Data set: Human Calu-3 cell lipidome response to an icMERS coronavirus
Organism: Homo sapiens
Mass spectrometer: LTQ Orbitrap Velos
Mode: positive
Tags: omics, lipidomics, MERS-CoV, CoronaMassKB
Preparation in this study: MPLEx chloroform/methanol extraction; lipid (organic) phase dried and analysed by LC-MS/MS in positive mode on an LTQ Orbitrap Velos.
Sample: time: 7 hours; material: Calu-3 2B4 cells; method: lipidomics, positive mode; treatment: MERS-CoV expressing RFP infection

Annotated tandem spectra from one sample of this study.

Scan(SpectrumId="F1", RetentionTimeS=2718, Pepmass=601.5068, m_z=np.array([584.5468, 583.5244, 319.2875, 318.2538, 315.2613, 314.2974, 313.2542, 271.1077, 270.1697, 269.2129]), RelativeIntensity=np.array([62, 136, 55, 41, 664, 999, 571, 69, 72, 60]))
Unknown.

Scan(SpectrumId="F2", RetentionTimeS=2722, Pepmass=625.5154, Z="1+", m_z=np.array([625.5182, 339.2890, 239.2364, 203.1788, 201.1634, 187.1478, 185.1323, 173.1322, 171.1163, 163.1479, 161.1321, 159.1167, 157.1013, 149.1321, 147.1165, 145.1013, 143.0849, 137.1323, 135.1167, 133.1010, 131.0854, 129.0699, 123.1166, 121.1010, 119.0852, 117.0697, 111.1165, 109.1009, 107.0852, 105.0695, 99.0799, 97.1007, 97.0642, 95.0851, 93.0695, 91.0538]), RelativeIntensity=np.array([999, 292, 112, 51, 106, 38, 50, 85, 52, 38, 68, 161, 76, 47, 104, 172, 69, 50, 109, 172, 295, 64, 133, 172, 257, 195, 42, 271, 139, 203, 38, 97, 38, 454, 196, 247]), ion=["precursor", "C21H39O3+", "C16H31O+", "C15H23+", "C15H21+", "C14H19+", "C14H17+", "C13H17+", "C13H15+", "C12H19+", "C12H17+", "C12H15+", "C12H13+", "C11H17+", "C11H15+", "C11H13+", "C11H11+", "C10H17+", "C10H15+", "C10H13+", "C10H11+", "C10H9+", "C9H15+", "C9H13+", "C9H11+", "C9H9+", "C8H15+", "C8H13+", "C8H11+", "C8H9+", "C6H11O+", "C7H13+", "C6H9O+", "C7H11+", "C7H9+", "C7H7+"])
Likely formula C41H70O5 ([M+H-H2O]+, ion C41H69O4+). Likely class: Glycerolipids. Estimated probability 0.98.

Scan(SpectrumId="F3", RetentionTimeS=2775, Pepmass=280.2618, Z="1+", m_z=np.array([280.2632, 263.2366, 245.2261, 198.1854, 189.1637, 184.1696, 179.1792, 175.1480, 170.1539, 165.1636, 163.1480, 161.1323, 156.1383, 151.1481, 149.1324, 147.1168, 142.1226, 137.1324, 135.1167, 133.1012, 128.1069, 123.1167, 121.1011, 114.0912, 109.1010, 97.1009, 95.0852]), RelativeIntensity=np.array([999, 628, 388, 29, 29, 39, 45, 37, 34, 61, 47, 40, 40, 48, 46, 35, 36, 34, 37, 29, 45, 49, 31, 35, 62, 29, 54]), ion=["precursor", "C18H31O+", "C18H29+", "C12H24NO+", "", "C11H22NO+", "C13H23+", "", "C10H20NO+", "C12H21+", "C12H19+", "", "C9H18NO+", "C11H19+", "C11H17+", "C11H15+", "C8H16NO+", "C10H17+", "C10H15+", "C10H13+", "C7H14NO+", "C9H15+", "C9H13+", "C6H12NO+", "C8H13+", "C7H13+", "C7H11+"])
The ion is C18H34NO+. Estimated probability 1.00.

Scan(SpectrumId="F4", RetentionTimeS=2840, Pepmass=280.2621, Z="1+", m_z=np.array([280.2631, 263.2365, 245.2260, 221.2263, 198.1851, 189.1635, 184.1693, 179.1792, 175.1478, 170.1538, 165.1636, 163.1481, 161.1324, 156.1381, 151.1480, 149.1324, 147.1166, 142.1225, 137.1324, 135.1167, 133.1010, 128.1068, 123.1166, 121.1009, 114.0911, 109.1009, 97.1009, 95.0852]), RelativeIntensity=np.array([999, 643, 415, 28, 28, 32, 36, 48, 38, 38, 64, 46, 37, 37, 44, 48, 33, 33, 33, 40, 31, 43, 49, 31, 36, 72, 27, 52]), ion=["precursor", "C18H31O+", "C18H29+", "C16H29+", "C12H24NO+", "", "C11H22NO+", "C13H23+", "", "C10H20NO+", "C12H21+", "C12H19+", "", "C9H18NO+", "C11H19+", "C11H17+", "C11H15+", "C8H16NO+", "C10H17+", "C10H15+", "C10H13+", "C7H14NO+", "C9H15+", "C9H13+", "C6H12NO+", "C8H13+", "C7H13+", "C7H11+"])
The ion is C18H34NO+. Likely class: Fatty Acyls. Estimated probability 1.00.

Scan(SpectrumId="F5", RetentionTimeS=2841, Pepmass=254.2465, Z="1+", m_z=np.array([254.2475, 237.2209, 219.2104, 198.1852, 184.1693, 181.1585, 177.1631, 170.1537, 167.1430, 163.1480, 156.1382, 153.1273, 149.1323, 142.1226, 139.1117, 137.1323, 135.1166, 128.1068, 125.1324, 125.0959, 123.1166, 121.1010, 114.0911, 111.1166, 111.0802, 109.1009, 107.0852, 100.0753, 97.1008, 97.0645, 95.0851]), RelativeIntensity=np.array([999, 231, 250, 18, 20, 11, 12, 23, 14, 37, 27, 15, 56, 34, 20, 24, 53, 42, 11, 23, 31, 30, 48, 25, 22, 31, 14, 29, 54, 15, 28]), ion=["precursor", "C16H29O+", "C16H27+", "C12H24NO+", "C11H22NO+", "C12H21O+", "C13H21+", "C10H20NO+", "C11H19O+", "", "C9H18NO+", "C10H17O+", "", "C8H16NO+", "C9H15O+", "C10H17+", "C10H15+", "C7H14NO+", "C9H17+", "C8H13O+", "C9H15+", "C9H13+", "C6H12NO+", "C8H15+", "C7H11O+", "C8H13+", "C8H11+", "C5H10NO+", "C7H13+", "C6H9O+", "C7H11+"])
Likely formula C16H31NO ([M+H]+, ion C16H32NO+). Likely class: Fatty Acyls. Estimated probability 0.91.

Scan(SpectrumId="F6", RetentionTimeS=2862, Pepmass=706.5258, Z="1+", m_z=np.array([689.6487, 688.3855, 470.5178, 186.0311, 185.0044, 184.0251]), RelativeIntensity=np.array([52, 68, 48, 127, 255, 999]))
Unassigned.

Scan(SpectrumId="F7", RetentionTimeS=2867, Pepmass=427.3759, Z="1+", m_z=np.array([203.1276, 185.1170, 167.1065, 157.1222, 149.0960, 139.1116, 121.1010, 111.1165]), RelativeIntensity=np.array([355, 999, 54, 49, 63, 683, 268, 42]), ion=["C10H19O4+", "C10H17O3+", "C10H15O2+", "C9H17O2+", "C10H13O+", "C9H15O+", "C9H13+", "C8H15+"])
Likely formula C26H50O4 ([M+H]+, ion C26H51O4+). Likely class: Fatty Acyls. Estimated probability 1.00.
Possible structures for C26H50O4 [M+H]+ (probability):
  bis (2ethylhexyl) sebacate, CCCCC(CC)COC(=O)CCCCCCCCC(=O)OCC(CC)CCCC, p=0.22
  Dioctyl sebacate, CCCCCCCCOC(=O)CCCCCCCCC(=O)OCCCCCCCC, p=0.09
  not listed, p=0.69

Scan(SpectrumId="F8", RetentionTimeS=2870, Pepmass=792.5709, Z="1+", m_z=np.array([705.4405, 607.5515, 463.2175, 457.2328, 437.2035, 385.2744, 310.2733, 184.0730]), RelativeIntensity=np.array([57, 88, 228, 52, 146, 118, 69, 999]), ion=["", "", "", "", "", "C25H37O3+", "C19H36NO2+", "C5H15NO4P+"])
Likely formula C42H82NO10P ([M+H]+, ion C42H83NO10P+). Likely class: Glycerophospholipids. Estimated probability 0.98.
